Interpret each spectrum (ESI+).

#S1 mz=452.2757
184.0694/5,280.2615/9 (C18H34NO+ (C3H9O6P lost)),299.2564/4 (C18H35O3+ (C3H8NO4P lost)),311.1777/5,311.2547/100 (C19H35O3+ (C2H8NO4P lost)),312.2582/19,391.2246/9 (C19H36O6P+ (C2H7NO lost)),434.2619/29 (C21H41NO6P+ (H2O lost)),452.2765/96 (C21H43NO7P+ (precursor))
Interpretation: Ion formula C21H43NO7P+; adduct and structure open. Class: Glycerophospholipids. It comes off at 6.9 min.

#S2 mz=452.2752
104.1080/15,166.0582/7,216.0561/8,280.2582/10,307.2557/5,311.2204/7 (C18H31O4+ (C3H12NO3P lost)),311.2557/100 (C19H35O3+ (C2H8NO4P lost)),312.2575/19,313.2276/6,391.2208/16 (C19H36O6P+ (C2H7NO lost)),434.2654/22 (C21H41NO6P+ (H2O lost)),435.1959/7,435.2665/7,452.2740/89 (C21H43NO7P+ (precursor))
Interpretation: Level 3: LPE 16:1 | C21H42NO7P | [M+H]+. It comes off at 6.9 min.

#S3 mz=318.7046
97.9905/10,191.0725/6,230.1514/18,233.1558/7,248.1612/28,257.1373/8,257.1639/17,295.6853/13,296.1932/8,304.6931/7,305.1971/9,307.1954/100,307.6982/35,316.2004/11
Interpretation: Unassigned. It comes off at 7.3 min.

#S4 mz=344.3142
88.0749/12 (C4H10NO+),252.2668/3 (C17H34N+ (C3H8O3 lost)),254.2838/2 (C17H36N+ (C3H6O3 lost)),264.2651/3,270.2780/6 (C17H36NO+ (C3H6O2 lost)),282.2772/35 (C18H36NO+ (C2H6O2 lost)),283.2801/7,300.2867/46 (C18H38NO2+ (C2H4O lost)),301.2916/9,326.3019/2 (C20H40NO2+ (H2O lost)),344.3137/100 (C20H42NO3+ (precursor))
Interpretation: Likely formula C20H41NO3 ([M+H]+, ion C20H42NO3+). It comes off at 7.3 min.
Structure candidates for C20H41NO3 [M+H]+, most likely first: 4-(hydroxymethyl)-2-methyl-6-tetradecyl-1,3-oxazinan-5-ol, CCCCCCCCCCCCCCC1OC(C)NC(CO)C1O (0.10); something else (0.90)

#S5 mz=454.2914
282.2761/6 (C18H36NO+ (C3H9O6P lost)),311.2558/7 (C19H35O3+ (C2H10NO4P lost)),313.2715/100 (C19H37O3+ (C2H8NO4P lost)),314.2741/19,454.2916/10 (C21H45NO7P+ (precursor))
Interpretation: Level 3: LPE 16:0 | C21H44NO7P | [M+H]+. The spectrum gives chain length, not branching or attachment site. It comes off at 7.3 min.

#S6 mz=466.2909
109.1001/4 (C8H13+),294.2777/6 (C19H36NO+ (C3H9O6P lost)),325.2712/100 (C20H37O3+ (C2H8NO4P lost)),326.2770/13,466.2911/40 (C22H45NO7P+ (precursor))
Interpretation: Lipid: LPE 17:1 (C22H44NO7P, [M+H]+). It comes off at 7.3 min.

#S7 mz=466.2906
95.0870/4 (C7H11+),294.2758/6 (C19H36NO+ (C3H9O6P lost)),311.2559/6 (C19H35O3+ (C3H10NO4P lost)),325.2721/100 (C20H37O3+ (C2H8NO4P lost)),326.2781/12,447.2520/4,448.2876/6,463.2387/9,466.2891/39 (C22H45NO7P+ (precursor))
Interpretation: Fragments are those of a lysophosphatidylethanolamine. Mass fits LPE 17:1, C22H44NO7P, as [M+H]+. The chain is known only by its carbons and double bonds. It comes off at 7.3 min.

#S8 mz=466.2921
104.1072/6 (C5H14NO+),184.0728/5 (C5H15NO4P+),240.1120/5,294.2741/4,298.1277/4,325.2715/100 (C20H37O3+ (C2H8NO4P lost)),326.2776/9,344.3022/4,443.2135/4,445.2878/5,446.0995/4,448.2800/23 (C22H43NO6P+ (H2O lost)),463.2350/6,466.2948/69 (C22H45NO7P+ (precursor))
Interpretation: Ion formula C22H45NO7P+; adduct and structure open. Class: Glycerophospholipids. It comes off at 7.3 min.

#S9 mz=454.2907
155.0086/5 (C3H8O5P+),179.0473/5,282.2756/37,283.2779/6,312.2573/4,313.2713/100 (C19H37O3+ (C2H8NO4P lost)),314.2731/16,452.2755/5,454.2879/12 (C21H45NO7P+ (precursor))
Interpretation: Lipid: LPE 16:0 (C21H44NO7P, [M+H]+). It comes off at 7.4 min.

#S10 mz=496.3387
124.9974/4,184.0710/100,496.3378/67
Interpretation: Ion formula C24H51NO7P+; adduct and structure open. It comes off at 7.4 min.

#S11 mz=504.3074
95.0836/4,184.0687/6,361.2717/5 (C23H37O3+ (C2H10NO4P lost)),363.2875/100 (C23H39O3+ (C2H8NO4P lost)),364.2909/32,501.2975/7,502.2899/10,504.3112/21 (C25H47NO7P+ (precursor))
Interpretation: Ion formula C25H47NO7P+; adduct and structure open. It comes off at 7.4 min.

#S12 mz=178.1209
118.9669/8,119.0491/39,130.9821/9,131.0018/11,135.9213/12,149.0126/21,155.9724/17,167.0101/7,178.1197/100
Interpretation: Unknown. It comes off at 7.4 min.

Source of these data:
Organism: Mus musculus
Mass spectrometer: maXis
Preparation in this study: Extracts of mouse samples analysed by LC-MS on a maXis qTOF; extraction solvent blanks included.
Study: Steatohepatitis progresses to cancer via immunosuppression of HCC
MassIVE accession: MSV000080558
